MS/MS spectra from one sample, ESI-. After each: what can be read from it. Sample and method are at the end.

{"spectrumId": "S1", "selectedIonMz": 269.0301, "precursorCharge": "1-", "masses": [107.015, 109.030, 111.009, 120.975, 122.004, 122.096, 123.014, 124.993, 125.135, 135.009, 136.990, 137.027, 138.121, 139.006, 153.020, 165.995, 179.001, 181.021, 209.019], "heights": [999, 35, 118, 70, 16, 16, 42, 85, 22, 59, 151, 68, 15, 38, 206, 20, 292, 102, 20], "ann": ["", "", "C5H3O3-", "", "", "", "", "", "", "", "", "", "", "", "C7H5O4-", "", "", "", ""]}
Ion formula C11H9O8-; adduct and structure open.

{"spectrumId": "S2", "selectedIonMz": 350.0420, "precursorCharge": "1-", "masses": [101.039, 145.033, 166.042, 167.054, 169.030, 179.051, 191.058, 193.074, 194.043, 195.044, 206.044, 209.062, 210.031, 219.041, 221.063, 223.051, 232.051, 234.038, 237.060, 250.034, 262.038, 265.065], "heights": [87, 203, 78, 227, 110, 270, 81, 78, 155, 999, 276, 173, 76, 72, 141, 432, 94, 308, 269, 84, 81, 77], "ann": ["C8H5-", "", "", "", "", "C10H8FO2-", "", "", "C10H6F2NO-", "C13H7O2-", "C11H9FNS-", "", "", "", "", "", "", "C12H6F2NO2-", "C12H9F2NO2-•", "C12H9FNO2S-", "", ""]}
Formula only (level 4): C15H11F2N3O3S, [M-H]-.

{"spectrumId": "S3", "selectedIonMz": 463.0864, "precursorCharge": "1-", "masses": [107.017, 121.032, 148.019, 151.007, 163.011, 179.003, 183.052, 187.043, 199.051, 211.044, 215.034, 216.047, 226.891, 226.996, 227.089, 243.035, 254.030, 255.036, 271.031, 271.132, 299.026, 300.038], "heights": [88, 25, 61, 114, 59, 34, 27, 56, 49, 21, 39, 34, 20, 33, 23, 280, 28, 381, 999, 25, 18, 339], "ann": ["", "", "", "", "", "", "", "", "", "", "", "", "", "", "", "C6H11O10-", "", "C7H11O10-", "C7H11O11-", "", "", ""]}
[M-H]- of C21H20O12: Hyperoside, O=c1c(OC2OC(CO)C(O)C(O)C2O)c(-c2ccc(O)c(O)c2)oc2cc(O)cc(O)c12, or an isomer much like it. Class: Flavonoids.
Ranked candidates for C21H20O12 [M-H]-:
- Hyperoside, O=c1c(OC2OC(CO)C(O)C(O)C2O)c(-c2ccc(O)c(O)c2)oc2cc(O)cc(O)c12 0.16
- Isoquercitroside, O=c1c(OC2OC(C(O)CO)C(O)C2O)c(-c2ccc(O)c(O)c2)oc2cc(O)cc(O)c12 0.07
- other 0.77

{"spectrumId": "S4", "selectedIonMz": 463.0871, "precursorCharge": "1-", "masses": [107.016, 108.021, 121.031, 135.012, 148.015, 151.003, 163.003, 179.005, 187.053, 199.047, 201.035, 211.042, 215.038, 226.029, 227.038, 243.034, 254.039, 255.034, 271.032, 299.025, 300.035, 463.091], "heights": [40, 37, 34, 33, 40, 106, 42, 19, 14, 33, 16, 32, 20, 30, 84, 264, 22, 386, 999, 20, 313, 21], "ann": ["", "", "", "", "", "", "", "", "", "", "", "", "", "", "", "", "", "", "C7H11O11-", "", "", "C21H19O12- (precursor)"]}
[M-H]- of C21H20O12: Hyperoside, O=c1c(OC2OC(CO)C(O)C(O)C2O)c(-c2ccc(O)c(O)c2)oc2cc(O)cc(O)c12, or an isomer much like it. Class: Flavonoids.
Ranked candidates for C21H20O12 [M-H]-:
- Hyperoside, O=c1c(OC2OC(CO)C(O)C(O)C2O)c(-c2ccc(O)c(O)c2)oc2cc(O)cc(O)c12 0.16
- Isoquercitroside, O=c1c(OC2OC(C(O)CO)C(O)C2O)c(-c2ccc(O)c(O)c2)oc2cc(O)cc(O)c12 0.07
- other 0.77

{"spectrumId": "S5", "selectedIonMz": 637.1771, "precursorCharge": "1-", "masses": [145.028, 171.045, 268.045, 283.068], "heights": [18, 25, 409, 999], "ann": ["", "", "", "C9H15O10-"]}
Ion formula C29H33O16-; adduct and structure open.
Ranked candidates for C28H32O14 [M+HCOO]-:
- Acacetin-7-O-rutinoside, COc1ccc(-c2cc(=O)c3c(O)cc(OC4OC(COC5OC(C)C(O)C(O)C5O)C(O)C(O)C4O)cc3o2)cc1 0.14
- COc1cc(O)c2c(=O)cc(-c3ccc(OC4OC(COC5OC(C)C(O)C(O)C5O)C(O)C(O)C4O)cc3)oc2c1 0.04
- Fortunellin, COc1ccc(-c2cc(=O)c3c(O)cc(OC4OC(CO)C(O)C(O)C4OC4OC(C)C(O)C(O)C4O)cc3o2)cc1 0.03
- other 0.79
